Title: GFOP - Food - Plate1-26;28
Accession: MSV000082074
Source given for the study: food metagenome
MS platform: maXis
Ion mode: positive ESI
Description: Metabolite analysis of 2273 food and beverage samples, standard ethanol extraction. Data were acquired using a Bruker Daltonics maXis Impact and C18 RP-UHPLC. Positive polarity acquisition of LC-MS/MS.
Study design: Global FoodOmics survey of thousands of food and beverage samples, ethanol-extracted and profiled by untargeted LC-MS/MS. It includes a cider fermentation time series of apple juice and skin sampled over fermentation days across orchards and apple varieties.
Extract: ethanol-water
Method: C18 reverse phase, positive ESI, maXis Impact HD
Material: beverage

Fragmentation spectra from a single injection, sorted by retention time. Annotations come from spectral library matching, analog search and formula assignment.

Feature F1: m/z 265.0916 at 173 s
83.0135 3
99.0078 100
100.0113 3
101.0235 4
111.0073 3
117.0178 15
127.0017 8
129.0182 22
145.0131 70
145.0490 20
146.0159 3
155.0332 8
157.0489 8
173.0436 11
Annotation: Ion C10H17O8+, likely [M+H]+ of C10H16O8; structure open.
Structure candidates for C10H16O8 [M+H]+, most likely first: CCOC(=O)C(O)C(O)(CC(=O)O)C(=O)OCC (in silico): 0.08; 2,5-diethoxy-1,4-dioxane-2,5-dicarboxylic acid, CCOC1(C(=O)O)COC(OCC)(C(=O)O)CO1: 0.03; none of these: 0.89

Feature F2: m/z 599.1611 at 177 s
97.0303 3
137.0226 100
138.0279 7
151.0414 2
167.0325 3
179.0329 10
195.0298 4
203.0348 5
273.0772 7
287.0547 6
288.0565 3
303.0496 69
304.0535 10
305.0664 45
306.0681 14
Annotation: The ion is C26H31O16+.

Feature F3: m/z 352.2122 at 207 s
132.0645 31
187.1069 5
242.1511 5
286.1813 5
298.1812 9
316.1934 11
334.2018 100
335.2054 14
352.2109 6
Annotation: Ion C19H30NO5+, likely [M+H]+ of C19H29NO5; structure open.

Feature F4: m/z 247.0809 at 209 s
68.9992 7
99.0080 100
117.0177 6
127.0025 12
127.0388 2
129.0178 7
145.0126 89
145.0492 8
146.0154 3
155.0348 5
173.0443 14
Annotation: Ion C10H15O7+, likely [M+H]+ of C10H14O7; structure open.
Structure candidates for C10H14O7 [M+H]+, most likely first: diethyl (2S,3R)-3-hydroxy-5-oxooxolane-2,3-dicarboxylate, CCOC(=O)C1OC(=O)CC1(O)C(=O)OCC: 0.21; CCOC(=O)C1CC(O)(C(=O)OCC)C(=O)O1 (in silico): 0.03; none of these: 0.76

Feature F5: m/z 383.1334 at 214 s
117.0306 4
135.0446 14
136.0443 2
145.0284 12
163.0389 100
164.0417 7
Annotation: Ion C18H23O9+, likely [M+H]+ of C18H22O9; structure open.
Structure candidates for C18H22O9 [M+H]+, most likely first: Ethyl chlorogenate, CCOC(=O)C1(O)CC(O)C(O)C(OC(=O)C=Cc2ccc(O)c(O)c2)C1: 0.44; Ethyl 4-O-caffeoylquinate, CCOC(=O)C1(O)CC(O)C(OC(=O)C=Cc2ccc(O)c(O)c2)C(O)C1: 0.06; COC(=O)C1(O)CC(O)C(OC(=O)C=Cc2ccc(O)c(OC)c2)C(O)C1: 0.03; none of these: 0.47

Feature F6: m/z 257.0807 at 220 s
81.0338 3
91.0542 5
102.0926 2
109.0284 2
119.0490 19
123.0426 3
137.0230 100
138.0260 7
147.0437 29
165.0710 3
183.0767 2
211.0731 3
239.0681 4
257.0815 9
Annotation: The ion is C15H13O4+.

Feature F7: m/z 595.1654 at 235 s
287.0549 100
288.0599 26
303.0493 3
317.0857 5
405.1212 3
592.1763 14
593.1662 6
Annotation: The ion is C27H31O15+.

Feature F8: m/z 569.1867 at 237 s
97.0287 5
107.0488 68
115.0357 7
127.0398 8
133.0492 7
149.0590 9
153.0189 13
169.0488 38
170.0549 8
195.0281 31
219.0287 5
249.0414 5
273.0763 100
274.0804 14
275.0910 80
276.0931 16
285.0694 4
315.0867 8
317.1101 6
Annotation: Ion C26H33O14+, likely [M+H]+ of C26H32O14; structure open.
Structure candidates for C26H32O14 [M+H]+, most likely first: Phloretin xylosyl-galactoside, O=C(CCc1ccc(O)cc1)c1c(O)cc(O)cc1OC1OC(CO)C(O)C(O)C1OC1OC(CO)C(O)C1O: 0.09; O=C(CCc1ccc(O)cc1)c1c(O)cc(OC2OC(CO)C(O)C(O)C2OC2OCC(O)(CO)C2O)cc1O (in silico): 0.07; O=C(CCc1ccc(O)cc1)c1c(O)cc(O)cc1OC1OC(COC2OCC(O)C(O)C2O)C(O)C(O)C1O: 0.05; none of these: 0.79

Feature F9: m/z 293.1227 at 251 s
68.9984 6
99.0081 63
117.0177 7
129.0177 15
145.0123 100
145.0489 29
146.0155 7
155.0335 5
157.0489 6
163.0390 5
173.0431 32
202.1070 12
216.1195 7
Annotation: Ion C12H21O8+, likely [M+H]+ of C12H20O8; structure open.
Structure candidates for C12H20O8 [M+H]+, most likely first: triethyl (1S,2R)-1,2-dihydroxypropane-1,2,3-tricarboxylate, CCOC(=O)CC(O)(C(=O)OCC)C(O)C(=O)OCC (in silico): 0.04; C=C(OOCC)C(O)(C(=O)OCC)C(O)C(=O)OCC: 0.04; triethyl 2-hydroperoxypropane-1,2,3-tricarboxylate, CCOC(=O)CC(CC(=O)OCC)(OO)C(=O)OCC: 0.03; none of these: 0.89

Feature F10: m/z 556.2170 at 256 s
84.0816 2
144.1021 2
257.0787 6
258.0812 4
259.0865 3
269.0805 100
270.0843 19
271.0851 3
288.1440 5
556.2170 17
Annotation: C29H33NO10, [M+H]+, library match (level 2). SMILES COc1ccc(-c2coc3cc(OC4OC(COC(=O)CC5CCNCC5)C(O)C(O)C4O)ccc3c2=O)cc1 A positional isomer or stereoisomer could give the same spectrum.

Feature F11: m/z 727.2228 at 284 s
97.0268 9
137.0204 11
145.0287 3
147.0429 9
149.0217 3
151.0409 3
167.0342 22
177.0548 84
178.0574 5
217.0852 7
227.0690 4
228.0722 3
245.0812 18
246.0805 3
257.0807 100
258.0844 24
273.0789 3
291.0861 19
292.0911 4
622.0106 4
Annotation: Ion C36H39O16+, likely [M+H]+ of C36H38O16; structure open. Class: Flavonoids.
Structure candidates for C36H38O16 [M+H]+, most likely first: Licorice glycoside A, COc1cc(C=CC(=O)OCC2(O)COC(OC3C(Oc4ccc(C=CC(=O)c5ccc(O)cc5O)cc4)OC(CO)C(O)C3O)C2O)ccc1O: 0.27; Licorice glycoside C1, COc1cc(C=CC(=O)OCC2(O)COC(OC3C(Oc4ccc(C5CC(=O)c6ccc(O)cc6O5)cc4)OC(CO)C(O)C3O)C2O)ccc1O: 0.26; none of these: 0.47

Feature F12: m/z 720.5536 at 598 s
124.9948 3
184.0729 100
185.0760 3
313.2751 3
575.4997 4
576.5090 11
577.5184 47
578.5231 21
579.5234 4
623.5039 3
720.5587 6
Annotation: phosphatidylcholine; PC 31:0; C39H78NO8P; [M+H]+.

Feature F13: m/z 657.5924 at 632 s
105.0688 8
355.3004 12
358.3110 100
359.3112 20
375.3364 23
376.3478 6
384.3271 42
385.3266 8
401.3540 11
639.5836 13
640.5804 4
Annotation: Tentative composition C42H77N2O3+.
